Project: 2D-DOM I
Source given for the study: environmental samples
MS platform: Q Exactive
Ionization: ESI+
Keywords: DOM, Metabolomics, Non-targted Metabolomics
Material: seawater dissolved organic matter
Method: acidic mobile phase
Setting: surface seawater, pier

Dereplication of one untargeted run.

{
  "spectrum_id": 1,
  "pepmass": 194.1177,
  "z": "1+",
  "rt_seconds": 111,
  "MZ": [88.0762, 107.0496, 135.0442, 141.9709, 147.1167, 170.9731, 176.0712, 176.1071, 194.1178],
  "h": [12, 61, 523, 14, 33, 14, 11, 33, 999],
  "annotation": ["", "C7H7O+ (C4H9NO lost)", "C8H7O2+ (C3H9N lost)", "", "", "", "", "C11H14NO+ (H2O lost)", "C11H16NO2+ precursor"]
}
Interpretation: The ion is C11H16NO2+.

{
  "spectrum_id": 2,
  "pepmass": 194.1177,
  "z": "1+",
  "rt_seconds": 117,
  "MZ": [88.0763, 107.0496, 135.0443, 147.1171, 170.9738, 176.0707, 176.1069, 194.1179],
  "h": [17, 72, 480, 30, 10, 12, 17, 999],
  "annotation": ["", "C7H7O+ (C4H9NO lost)", "C8H7O2+ (C3H9N lost)", "", "", "", "", "C11H16NO2+ precursor"]
}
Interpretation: The ion is C11H16NO2+.

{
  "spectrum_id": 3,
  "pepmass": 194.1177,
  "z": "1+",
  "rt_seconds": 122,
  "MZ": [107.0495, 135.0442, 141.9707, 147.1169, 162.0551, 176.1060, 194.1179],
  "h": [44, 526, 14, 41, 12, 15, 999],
  "annotation": ["C7H7O+ (C4H9NO lost)", "C8H7O2+ (C3H9N lost)", "", "", "", "", "C11H16NO2+ precursor"]
}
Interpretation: The ion is C11H16NO2+.

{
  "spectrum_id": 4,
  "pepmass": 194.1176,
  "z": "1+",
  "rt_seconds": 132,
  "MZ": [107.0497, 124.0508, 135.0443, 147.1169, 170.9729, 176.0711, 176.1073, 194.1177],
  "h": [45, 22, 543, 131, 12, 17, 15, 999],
  "annotation": ["C7H7O+ (C4H9NO lost)", "", "C8H7O2+ (C3H9N lost)", "", "", "", "", "C11H16NO2+ precursor"]
}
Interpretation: The ion is C11H16NO2+.

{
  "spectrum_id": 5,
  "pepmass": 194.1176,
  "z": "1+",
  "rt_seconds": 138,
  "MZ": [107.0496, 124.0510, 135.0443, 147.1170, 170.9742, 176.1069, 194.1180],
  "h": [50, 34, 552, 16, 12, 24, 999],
  "annotation": ["C7H7O+ (C4H9NO lost)", "", "C8H7O2+ (C3H9N lost)", "", "", "C11H14NO+ (H2O lost)", "C11H16NO2+ precursor"]
}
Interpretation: The ion is C11H16NO2+.

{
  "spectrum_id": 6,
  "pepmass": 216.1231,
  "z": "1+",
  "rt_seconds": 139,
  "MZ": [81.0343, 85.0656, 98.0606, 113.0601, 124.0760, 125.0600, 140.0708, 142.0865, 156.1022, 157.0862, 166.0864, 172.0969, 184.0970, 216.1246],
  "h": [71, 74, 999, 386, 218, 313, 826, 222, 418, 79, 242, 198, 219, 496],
  "annotation": ["C5H5O+", "C5H9O+", "C5H8NO+", "C6H9O2+", "C7H10NO+ (C3H8O3 lost)", "C7H9O2+ (C3H9NO2 lost)", "C7H10NO2+ (C3H8O2 lost)", "C7H12NO2+ (C3H6O2 lost)", "C8H14NO2+ (C2H4O2 lost)", "C8H13O3+ (C2H5NO lost)", "C9H12NO2+ (CH6O2 lost)", "C8H14NO3+ (C2H4O lost)", "C9H14NO3+ (CH4O lost)", "C10H18NO4+ precursor"]
}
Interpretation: The ion is C10H18NO4+.

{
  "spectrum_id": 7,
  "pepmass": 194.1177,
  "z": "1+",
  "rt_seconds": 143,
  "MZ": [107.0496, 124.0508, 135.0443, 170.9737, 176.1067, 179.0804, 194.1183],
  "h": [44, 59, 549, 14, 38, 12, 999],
  "annotation": ["C7H7O+ (C4H9NO lost)", "", "C8H7O2+ (C3H9N lost)", "", "C11H14NO+ (H2O lost)", "", "C11H16NO2+ precursor"]
}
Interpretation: The ion is C11H16NO2+.

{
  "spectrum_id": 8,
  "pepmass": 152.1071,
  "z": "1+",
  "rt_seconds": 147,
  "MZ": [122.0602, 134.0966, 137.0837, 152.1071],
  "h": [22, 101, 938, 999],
  "annotation": ["", "C9H12N+ (H2O lost)", "C8H11NO+•", "C9H14NO+ precursor"]
}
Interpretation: Ion C9H14NO+, likely [M+H]+ of C9H13NO; structure open.

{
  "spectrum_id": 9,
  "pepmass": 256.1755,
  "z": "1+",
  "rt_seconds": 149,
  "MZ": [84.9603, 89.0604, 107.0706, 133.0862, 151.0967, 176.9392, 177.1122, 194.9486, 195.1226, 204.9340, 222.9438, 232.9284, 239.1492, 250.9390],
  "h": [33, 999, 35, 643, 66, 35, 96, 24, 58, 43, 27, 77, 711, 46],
  "annotation": ["", "C4H9O2+ (*CCOCCO)", "", "C6H13O3+ (*CCOCCOCCO)", "C6H15O4+ (*OCCOCCOCCO)", "", "C8H17O4+ (*CCOCCOCCOCCO)", "", "C8H19O5+ (*OCCOCCOCCOCCO)", "", "", "", "C10H23O6+ (NH3 lost)", ""]
}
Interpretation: pentaethylene glycol, OCCOCCOCCOCCOCCO; C10H22O6, [M+NH4]+. No standard was run.
Candidates for C10H22O6 [M+NH4]+, with the chance of each: pentaethylene glycol, OCCOCCOCCOCCOCCO: 91%; none of these: 9%

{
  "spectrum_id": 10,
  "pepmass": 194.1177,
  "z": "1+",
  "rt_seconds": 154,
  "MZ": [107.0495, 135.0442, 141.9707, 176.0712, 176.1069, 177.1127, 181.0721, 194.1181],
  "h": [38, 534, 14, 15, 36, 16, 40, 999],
  "annotation": ["C7H7O+ (C4H9NO lost)", "C8H7O2+ (C3H9N lost)", "", "", "C11H14NO+ (H2O lost)", "", "", "C11H16NO2+ precursor"]
}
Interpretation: The ion is C11H16NO2+.

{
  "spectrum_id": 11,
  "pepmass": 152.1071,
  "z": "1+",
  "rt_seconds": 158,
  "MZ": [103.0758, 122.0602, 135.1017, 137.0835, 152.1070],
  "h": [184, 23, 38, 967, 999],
  "annotation": ["", "", "", "C8H11NO+•", "C9H14NO+ precursor"]
}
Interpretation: Ion C9H14NO+, likely [M+H]+ of C9H13NO; structure open.

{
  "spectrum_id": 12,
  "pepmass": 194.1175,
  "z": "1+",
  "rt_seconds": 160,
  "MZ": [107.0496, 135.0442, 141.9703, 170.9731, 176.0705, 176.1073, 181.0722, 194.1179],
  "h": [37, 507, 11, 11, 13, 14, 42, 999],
  "annotation": ["C7H7O+ (C4H9NO lost)", "C8H7O2+ (C3H9N lost)", "", "", "", "", "", "C11H16NO2+ precursor"]
}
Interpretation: The ion is C11H16NO2+.

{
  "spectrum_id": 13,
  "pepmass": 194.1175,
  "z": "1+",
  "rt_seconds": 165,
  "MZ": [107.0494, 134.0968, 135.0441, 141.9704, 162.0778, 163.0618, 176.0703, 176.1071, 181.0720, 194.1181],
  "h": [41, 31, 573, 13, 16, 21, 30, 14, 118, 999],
  "annotation": ["C7H7O+ (C4H9NO lost)", "C9H12N+ (C2H4O2 lost)", "C8H7O2+ (C3H9N lost)", "", "", "", "", "", "", "C11H16NO2+ precursor"]
}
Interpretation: The ion is C11H16NO2+.

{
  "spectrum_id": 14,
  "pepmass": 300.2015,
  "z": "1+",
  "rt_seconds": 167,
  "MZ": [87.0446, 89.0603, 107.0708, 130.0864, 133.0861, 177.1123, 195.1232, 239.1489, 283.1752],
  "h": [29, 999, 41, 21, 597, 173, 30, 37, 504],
  "annotation": ["", "C4H9O2+ (*CCOCCO)", "C4H11O3+ (*OCCOCCO)", "", "C6H13O3+ (*CCOCCOCCO)", "", "", "", "C12H27O7+ (NH3 lost)"]
}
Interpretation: Hexaethylene glycol, OCCOCCOCCOCCOCCOCCO; C12H26O7, [M+NH4]+. No standard was run.
Candidates for C12H26O7 [M+NH4]+, with the chance of each: Hexaethylene glycol, OCCOCCOCCOCCOCCOCCO: 95%; none of these: 5%

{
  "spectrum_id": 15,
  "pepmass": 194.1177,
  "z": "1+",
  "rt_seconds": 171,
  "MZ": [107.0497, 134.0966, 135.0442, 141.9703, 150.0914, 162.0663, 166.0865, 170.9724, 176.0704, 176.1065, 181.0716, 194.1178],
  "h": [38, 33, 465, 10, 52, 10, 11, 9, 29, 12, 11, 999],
  "annotation": ["C7H7O+ (C4H9NO lost)", "C9H12N+ (C2H4O2 lost)", "C8H7O2+ (C3H9N lost)", "", "C9H12NO+ (C2H4O lost)", "", "", "", "", "", "", "C11H16NO2+ precursor"]
}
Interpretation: The ion is C11H16NO2+.
Candidates for C11H16NO2 [M]+, with the chance of each: (4-carboxyphenyl)methyl-trimethylazanium, C[N+](C)(C)Cc1ccc(C(=O)O)cc1: 30%; none of these: 70%

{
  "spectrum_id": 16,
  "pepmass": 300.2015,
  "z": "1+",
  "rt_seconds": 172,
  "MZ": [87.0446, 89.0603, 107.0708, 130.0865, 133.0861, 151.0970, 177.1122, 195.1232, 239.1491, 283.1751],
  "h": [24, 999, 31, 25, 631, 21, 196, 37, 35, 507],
  "annotation": ["", "C4H9O2+ (*CCOCCO)", "", "", "C6H13O3+ (*CCOCCOCCO)", "", "", "", "", "C12H27O7+ (NH3 lost)"]
}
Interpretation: Hexaethylene glycol, OCCOCCOCCOCCOCCOCCO; C12H26O7, [M+NH4]+. No standard was run.
Candidates for C12H26O7 [M+NH4]+, with the chance of each: Hexaethylene glycol, OCCOCCOCCOCCOCCOCCO: 95%; none of these: 5%

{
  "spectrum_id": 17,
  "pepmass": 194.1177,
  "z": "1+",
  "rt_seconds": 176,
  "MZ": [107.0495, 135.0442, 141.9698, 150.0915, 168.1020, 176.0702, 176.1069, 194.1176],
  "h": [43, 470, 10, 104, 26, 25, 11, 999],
  "annotation": ["C7H7O+ (C4H9NO lost)", "C8H7O2+ (C3H9N lost)", "", "C9H12NO+ (C2H4O lost)", "C9H14NO2+ (C2H2 lost)", "", "", "C11H16NO2+ precursor"]
}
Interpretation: The ion is C11H16NO2+.
Candidates for C11H16NO2 [M]+, with the chance of each: (4-carboxyphenyl)methyl-trimethylazanium, C[N+](C)(C)Cc1ccc(C(=O)O)cc1: 30%; none of these: 70%

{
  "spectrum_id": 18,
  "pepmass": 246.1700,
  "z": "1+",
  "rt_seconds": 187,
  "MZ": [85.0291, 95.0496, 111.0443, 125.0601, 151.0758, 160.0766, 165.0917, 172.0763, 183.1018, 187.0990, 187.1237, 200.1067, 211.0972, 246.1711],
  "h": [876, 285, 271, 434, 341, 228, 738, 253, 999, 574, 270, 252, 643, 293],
  "annotation": ["C4H5O2+", "C6H7O+", "C6H7O2+", "C7H9O2+", "C9H11O2+ (C3H13NO2 lost)", "", "C10H13O2+ (C2H11NO2 lost)", "", "C10H15O3+ (C2H9NO lost)", "", "", "", "", "C12H24NO4+ precursor"]
}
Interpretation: The ion is C12H24NO4+.

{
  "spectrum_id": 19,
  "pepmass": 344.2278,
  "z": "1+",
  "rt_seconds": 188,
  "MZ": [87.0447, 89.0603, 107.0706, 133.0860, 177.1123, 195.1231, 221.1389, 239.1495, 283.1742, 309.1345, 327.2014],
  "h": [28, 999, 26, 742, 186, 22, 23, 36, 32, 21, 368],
  "annotation": ["", "C4H9O2+ (*CCOCCO)", "", "C6H13O3+ (*CCOCCOCCO)", "C8H17O4+ (*CCOCCOCCOCCO)", "", "", "", "", "", "C14H31O8+ (NH3 lost)"]
}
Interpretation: heptaethylene glycol, OCCOCCOCCOCCOCCOCCOCCO; C14H30O8, [M+NH4]+. No standard was run.
Candidates for C14H30O8 [M+NH4]+, with the chance of each: heptaethylene glycol, OCCOCCOCCOCCOCCOCCOCCO: 96%; none of these: 4%

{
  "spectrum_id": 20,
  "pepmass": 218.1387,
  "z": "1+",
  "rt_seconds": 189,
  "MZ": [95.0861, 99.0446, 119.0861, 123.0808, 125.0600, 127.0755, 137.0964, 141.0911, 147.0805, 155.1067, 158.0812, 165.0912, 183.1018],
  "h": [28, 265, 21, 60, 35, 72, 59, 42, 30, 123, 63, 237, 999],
  "annotation": ["", "C5H7O2+", "", "C8H11O+ (C2H9NO3 lost)", "", "C7H11O2+ (C3H9NO2 lost)", "C9H13O+ (CH7NO3 lost)", "C8H13O2+ (C2H7NO2 lost)", "", "C9H15O2+ (CH5NO2 lost)", "C7H12NO3+ (C3H8O lost)", "C10H13O2+ (2 H2O + NH3 lost)", "C10H15O3+ (H2O + NH3 lost)"]
}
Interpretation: Ion C10H20NO4+, likely [M+NH4]+ of C10H16O4; structure open.
Candidates for C10H16O4 [M+NH4]+, with the chance of each: 6,9-dioxo-decanoic acid, CC(=O)CCC(=O)CCCCC(=O)O: 44%; none of these: 56%

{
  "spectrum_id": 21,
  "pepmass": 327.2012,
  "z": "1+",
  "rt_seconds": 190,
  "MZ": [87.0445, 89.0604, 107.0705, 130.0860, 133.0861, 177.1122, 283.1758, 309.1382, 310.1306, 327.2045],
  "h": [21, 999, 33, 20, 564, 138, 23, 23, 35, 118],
  "annotation": ["", "C4H9O2+", "", "", "C6H13O3+", "C8H17O4+", "", "", "", "C14H31O8+ precursor"]
}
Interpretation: The ion is C14H31O8+.

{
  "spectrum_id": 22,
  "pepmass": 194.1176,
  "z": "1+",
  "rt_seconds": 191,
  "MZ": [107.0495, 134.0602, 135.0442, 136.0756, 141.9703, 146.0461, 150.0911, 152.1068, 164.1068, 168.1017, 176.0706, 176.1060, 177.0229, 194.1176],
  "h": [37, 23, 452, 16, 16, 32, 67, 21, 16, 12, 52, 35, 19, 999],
  "annotation": ["C7H7O+ (C4H9NO lost)", "C8H8NO+ (C3H8O lost)", "C8H7O2+ (C3H9N lost)", "", "", "", "C9H12NO+ (C2H4O lost)", "C9H14NO+ (C2H2O lost)", "", "", "", "", "", "C11H16NO2+ precursor"]
}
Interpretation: The ion is C11H16NO2+.
Candidates, with the chance of each: isoproterenol, CC(C)NCC(O)c1ccc(O)c(O)c1 as [M+H-H2O]+: 14%; 2-phenyl-2-(propan-2-ylamino)acetic acid, CC(C)NC(C(=O)O)c1ccccc1 as [M+H]+: 6%; (4-carboxyphenyl)methyl-trimethylazanium, C[N+](C)(C)Cc1ccc(C(=O)O)cc1 as [M]+: 5%; 2-phenyl-2-(propylamino)acetic acid, CCCNC(C(=O)O)c1ccccc1 as [M+H]+: 4%; none of these: 71%

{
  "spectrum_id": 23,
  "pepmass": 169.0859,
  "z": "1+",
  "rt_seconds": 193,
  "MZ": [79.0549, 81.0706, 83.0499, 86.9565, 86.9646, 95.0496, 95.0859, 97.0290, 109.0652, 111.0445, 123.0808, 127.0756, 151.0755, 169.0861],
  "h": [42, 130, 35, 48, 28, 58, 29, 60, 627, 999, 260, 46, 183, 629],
  "annotation": ["C6H7+ (C3H6O3 lost)", "C6H9+ (C3H4O3 lost)", "", "", "", "C6H7O+ (C3H6O2 lost)", "", "C5H5O2+ (C4H8O lost)", "C7H9O+ (C2H4O2 lost)", "C6H7O2+ (C3H6O lost)", "C8H11O+ (CH2O2 lost)", "C7H11O2+ (C2H2O lost)", "C9H11O2+ (H2O lost)", "C9H13O3+ precursor"]
}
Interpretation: The ion is C9H13O3+.

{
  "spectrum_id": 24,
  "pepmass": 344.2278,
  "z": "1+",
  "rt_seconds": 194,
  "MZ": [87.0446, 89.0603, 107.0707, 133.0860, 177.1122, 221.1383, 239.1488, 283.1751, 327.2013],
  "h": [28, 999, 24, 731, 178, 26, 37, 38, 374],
  "annotation": ["", "C4H9O2+ (*CCOCCO)", "", "C6H13O3+ (*CCOCCOCCO)", "C8H17O4+ (*CCOCCOCCOCCO)", "", "", "", "C14H31O8+ (NH3 lost)"]
}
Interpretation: heptaethylene glycol, OCCOCCOCCOCCOCCOCCOCCO; C14H30O8, [M+NH4]+. No standard was run.
Candidates for C14H30O8 [M+NH4]+, with the chance of each: heptaethylene glycol, OCCOCCOCCOCCOCCOCCOCCO: 96%; none of these: 4%

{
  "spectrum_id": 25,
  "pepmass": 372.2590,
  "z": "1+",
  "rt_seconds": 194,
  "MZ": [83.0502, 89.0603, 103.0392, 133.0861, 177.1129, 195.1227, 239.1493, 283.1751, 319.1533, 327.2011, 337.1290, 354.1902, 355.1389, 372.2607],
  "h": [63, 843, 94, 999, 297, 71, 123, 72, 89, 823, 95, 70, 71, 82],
  "annotation": ["C5H7O+", "C4H9O2+", "C4H7O3+", "C6H13O3+", "C8H17O4+", "C8H19O5+", "C10H23O6+", "C12H27O7+ (C4H11NO lost)", "", "C14H31O8+ (C2H7N lost)", "", "", "", "C16H38NO8+ precursor"]
}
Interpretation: Ion C16H38NO8+, likely [M+NH4]+ of C16H34O8; structure open.
Candidates for C16H34O8 [M+NH4]+, with the chance of each: CCOCCOCCOCCOCCOCCOCCOCCO: 20%; none of these: 80%

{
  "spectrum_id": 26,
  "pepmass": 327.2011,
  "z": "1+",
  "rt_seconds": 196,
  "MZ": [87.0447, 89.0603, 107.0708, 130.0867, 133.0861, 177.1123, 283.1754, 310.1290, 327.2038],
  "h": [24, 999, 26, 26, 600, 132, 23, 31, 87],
  "annotation": ["", "C4H9O2+", "", "", "C6H13O3+", "C8H17O4+", "", "", "C14H31O8+ precursor"]
}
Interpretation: The ion is C14H31O8+.

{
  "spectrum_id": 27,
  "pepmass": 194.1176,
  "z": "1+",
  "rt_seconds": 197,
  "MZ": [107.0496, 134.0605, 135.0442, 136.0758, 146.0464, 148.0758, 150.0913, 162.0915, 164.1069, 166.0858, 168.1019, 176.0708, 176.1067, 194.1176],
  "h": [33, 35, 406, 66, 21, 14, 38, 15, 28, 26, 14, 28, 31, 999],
  "annotation": ["C7H7O+ (C4H9NO lost)", "C8H8NO+ (C3H8O lost)", "C8H7O2+ (C3H9N lost)", "C8H10NO+ (C3H6O lost)", "", "", "C9H12NO+ (C2H4O lost)", "", "C10H14NO+ (CH2O lost)", "C9H12NO2+ (C2H4 lost)", "", "", "C11H14NO+ (H2O lost)", "C11H16NO2+ precursor"]
}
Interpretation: The ion is C11H16NO2+.

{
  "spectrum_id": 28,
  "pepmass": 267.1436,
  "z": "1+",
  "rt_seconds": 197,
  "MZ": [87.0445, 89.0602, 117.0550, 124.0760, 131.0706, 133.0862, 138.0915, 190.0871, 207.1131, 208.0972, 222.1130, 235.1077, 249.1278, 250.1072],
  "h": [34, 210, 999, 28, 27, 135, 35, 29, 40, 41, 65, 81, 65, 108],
  "annotation": ["", "C4H9O2+", "C5H9O3+", "", "", "C6H13O3+", "", "", "", "", "", "", "", ""]
}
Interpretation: Ion C11H23O7+, likely [M+H]+ of C11H22O7; structure open.
Candidates for C11H22O7 [M+H]+, with the chance of each: COC(=O)COCCOCCOCCOCCO: 22%; none of these: 78%

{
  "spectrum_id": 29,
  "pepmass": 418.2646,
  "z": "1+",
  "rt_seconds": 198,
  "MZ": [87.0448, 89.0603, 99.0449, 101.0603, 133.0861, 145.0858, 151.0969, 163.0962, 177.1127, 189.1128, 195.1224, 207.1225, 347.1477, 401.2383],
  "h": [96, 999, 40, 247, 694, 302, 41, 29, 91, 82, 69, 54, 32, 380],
  "annotation": ["C4H7O2+", "C4H9O2+", "", "C5H9O2+", "C6H13O3+", "C7H13O3+", "C6H15O4+", "", "C8H17O4+", "C9H17O4+", "C8H19O5+", "C9H19O5+", "", "C17H37O10+ (NH3 lost)"]
}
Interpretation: Ion C17H40NO10+, likely [M+NH4]+ of C17H36O10; structure open.
Candidates for C17H36O10 [M+NH4]+, with the chance of each: OCCOCCOCCOCCOCCOCC(O)COCCOCCO (in silico): 8%; OCCOCCOCCOCCOCC(O)COCCOCCOCCO (in silico): 7%; none of these: 85%

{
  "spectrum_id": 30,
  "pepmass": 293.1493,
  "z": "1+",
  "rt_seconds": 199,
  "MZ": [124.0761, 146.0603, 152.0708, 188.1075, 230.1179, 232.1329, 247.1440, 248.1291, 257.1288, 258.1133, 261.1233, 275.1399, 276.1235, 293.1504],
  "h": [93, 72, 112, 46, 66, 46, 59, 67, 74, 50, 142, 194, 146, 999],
  "annotation": ["C7H10NO+", "C9H8NO+", "C8H10NO2+", "C12H14NO+", "C14H16NO2+ (CH5NO2 lost)", "C14H18NO2+ (CH3NO2 lost)", "C14H19N2O2+ (CH2O2 lost)", "C14H18NO3+ (CH3NO lost)", "C15H17N2O2+ (2 H2O lost)", "C15H16NO3+ (H2O + NH3 lost)", "C14H17N2O3+ (CH4O lost)", "C15H19N2O3+ (H2O lost)", "C15H18NO4+ (NH3 lost)", "C15H21N2O4+ precursor"]
}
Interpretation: The ion is C15H21N2O4+.
Candidates for C15H20N2O4 [M+H]+, with the chance of each: Epiderstatin, CC1CC(C)C(O)=NC1=CC(=O)CC1CC(=O)N=C(O)C1: 30%; CC1CC(C)C(O)=C(C(=N)CC2CC(=O)NC(=O)C2)C1=O: 12%; CC1(C)CC(=O)C(C(=N)CC2CC(=O)NC(=O)C2)=C(O)C1: 8%; Bripiodionen, CC(C)C1OC(=C2C(=O)C(CC(N)=O)N=C2O)C=CC1C: 6%; none of these: 44%

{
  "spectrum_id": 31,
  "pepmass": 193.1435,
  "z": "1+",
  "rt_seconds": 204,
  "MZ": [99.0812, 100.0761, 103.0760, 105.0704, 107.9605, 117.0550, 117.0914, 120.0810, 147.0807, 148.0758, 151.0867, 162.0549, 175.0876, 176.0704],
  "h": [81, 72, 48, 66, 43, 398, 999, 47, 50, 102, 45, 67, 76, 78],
  "annotation": ["C6H11O+ (C3H10O3 lost)", "", "C5H11O2+ (C4H10O2 lost)", "C8H9+ (CH12O4 lost)", "", "", "C6H13O2+ (C3H8O2 lost)", "", "", "", "", "", "", ""]
}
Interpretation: Ion C9H21O4+, likely [M+H]+ of C9H20O4; structure open.

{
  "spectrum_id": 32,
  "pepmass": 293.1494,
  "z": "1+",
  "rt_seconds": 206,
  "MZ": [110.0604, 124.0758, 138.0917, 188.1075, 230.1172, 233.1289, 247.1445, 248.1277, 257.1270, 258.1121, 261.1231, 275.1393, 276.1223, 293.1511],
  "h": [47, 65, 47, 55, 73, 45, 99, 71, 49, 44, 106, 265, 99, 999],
  "annotation": ["C6H8NO+", "C7H10NO+", "C8H12NO+", "C12H14NO+", "C14H16NO2+ (CH5NO2 lost)", "C13H17N2O2+ (C2H4O2 lost)", "C14H19N2O2+ (CH2O2 lost)", "C14H18NO3+ (CH3NO lost)", "", "C15H16NO3+ (H2O + NH3 lost)", "C14H17N2O3+ (CH4O lost)", "C15H19N2O3+ (H2O lost)", "", "C15H21N2O4+ precursor"]
}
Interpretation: Ion C15H21N2O4+, likely [M+H]+ of C15H20N2O4; structure open.
Candidates for C15H20N2O4 [M+H]+, with the chance of each: Epiderstatin, CC1CC(C)C(O)=NC1=CC(=O)CC1CC(=O)N=C(O)C1: 26%; Bripiodionen, CC(C)C1OC(=C2C(=O)C(CC(N)=O)N=C2O)C=CC1C: 15%; CC1CC(C)C(O)=C(C(=N)CC2CC(=O)NC(=O)C2)C1=O: 6%; CC1(C)CC(=O)C(C(=N)CC2CC(=O)NC(=O)C2)=C(O)C1: 5%; none of these: 48%

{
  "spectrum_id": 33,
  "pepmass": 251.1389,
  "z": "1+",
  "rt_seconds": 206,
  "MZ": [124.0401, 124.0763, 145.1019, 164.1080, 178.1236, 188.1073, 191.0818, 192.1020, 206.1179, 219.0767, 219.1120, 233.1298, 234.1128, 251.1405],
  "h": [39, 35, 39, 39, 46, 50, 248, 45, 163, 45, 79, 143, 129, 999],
  "annotation": ["C6H6NO2+", "C7H10NO+", "C11H13+", "C10H14NO+ (C3H5NO2 lost)", "C11H16NO+ (C2H3NO2 lost)", "C12H14NO+ (CH5NO2 lost)", "C10H11N2O2+ (C3H8O lost)", "C11H14NO2+ (C2H5NO lost)", "C12H16NO2+ (CH3NO lost)", "", "", "C13H17N2O2+ (H2O lost)", "C13H16NO3+ (NH3 lost)", "C13H19N2O3+ precursor"]
}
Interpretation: The ion is C13H19N2O3+.
